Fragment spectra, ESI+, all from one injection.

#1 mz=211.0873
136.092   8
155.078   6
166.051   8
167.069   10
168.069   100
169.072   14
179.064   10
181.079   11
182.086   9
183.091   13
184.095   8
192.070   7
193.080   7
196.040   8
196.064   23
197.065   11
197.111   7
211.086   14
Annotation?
Ion C13H11N2O+, likely [M+H]+ of C13H10N2O; structure open. Confidence 0.94. It comes off at 2.7 min.
Structure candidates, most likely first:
  0.24 Pyocyanin, C[n+]1c2ccccc2nc2c([O-])cccc21 as [M+H]+
  0.11 1-Methoxyphenazine, COc1cccc2nc3ccccc3nc12 as [M+H]+
  0.08 C[n+]1c2ccccc2nc2cc(O)ccc21 as [M]+
  0.57 something else
Peaks:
  183.091 C12H11N2+ (loss of CO)
  211.086 C13H11N2O+ precursor

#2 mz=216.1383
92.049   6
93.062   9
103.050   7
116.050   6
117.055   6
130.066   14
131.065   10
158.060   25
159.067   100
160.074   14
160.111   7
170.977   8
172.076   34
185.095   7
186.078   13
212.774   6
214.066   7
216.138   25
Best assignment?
Ion C14H18NO+, likely [M+H]+ of C14H17NO; structure open. Confidence 0.98. It comes off at 4.5 min.
Structure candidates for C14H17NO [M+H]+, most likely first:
  0.21 Pseudane V, CCCCCc1cc(=O)c2ccccc2[nH]1
  0.04 2-isopentylquinoline-4-one, CC(C)CCc1cc(=O)c2ccccc2[nH]1
  0.75 something else
Peaks:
  92.049 C6H6N+ (loss of C8H12O)
  116.050 C8H6N+ (loss of C6H12O)
  130.066 C9H8N+ (loss of C5H10O)
  158.060 C10H8NO+ (loss of C4H10)
  160.111 C11H14N+ (loss of C3H4O)
  172.076 C11H10NO+ (loss of C3H8)
  185.095 C13H13O+ (loss of CH5N)
  216.138 C14H18NO+ precursor

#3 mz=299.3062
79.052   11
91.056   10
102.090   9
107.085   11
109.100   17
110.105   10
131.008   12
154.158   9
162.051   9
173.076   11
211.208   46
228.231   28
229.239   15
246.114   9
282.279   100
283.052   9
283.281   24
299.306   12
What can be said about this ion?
Ion C18H39N2O+, likely [M+H]+ of C18H38N2O; structure open. Confidence 0.99. It comes off at 6.1 min.
Structure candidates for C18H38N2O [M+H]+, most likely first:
  0.30 N-(4-aminobutyl)tetradecanamide, CCCCCCCCCCCCCC(=O)NCCCCN
  0.03 CCCCCCCCCCCCCCC(=O)NCCCN (in silico)
  0.67 something else
Peaks:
  107.085 C8H11+ (loss of C10H28N2O)
  109.100 C8H13+ (loss of C10H26N2O)
  154.158 C10H20N+ (loss of C8H19NO)
  228.231 C14H30NO+ (loss of C4H9N)
  282.279 C18H36NO+ (loss of NH3)
  299.306 C18H39N2O+ precursor

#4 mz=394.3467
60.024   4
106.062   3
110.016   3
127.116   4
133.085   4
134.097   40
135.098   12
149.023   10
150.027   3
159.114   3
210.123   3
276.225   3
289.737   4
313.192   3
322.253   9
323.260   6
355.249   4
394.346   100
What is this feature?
Ion C28H44N+, likely [M+H]+ of C28H43N; structure open. Confidence 0.96. It comes off at 10.6 min.
Structure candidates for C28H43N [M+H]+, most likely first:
  0.30 DODPA, CC(C)(C)CC(C)(C)c1ccc(Nc2ccc(C(C)(C)CC(C)(C)C)cc2)cc1
  0.05 CCC(C)CC(C)(C)c1ccc(Nc2ccc(C(C)(C)CC(C)(C)C)cc2)cc1
  0.65 something else
Peaks:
  134.097 C9H12N+
  322.253 C23H32N+ (loss of C5H12)
  394.346 C28H44N+ precursor

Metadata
Study organism: Homo sapiens
MS platform: maXis
Preparation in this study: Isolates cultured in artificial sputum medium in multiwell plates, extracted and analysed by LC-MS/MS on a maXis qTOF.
Material: culture
Medium: artificial sputum medium
Study: CF Strains ASM Media
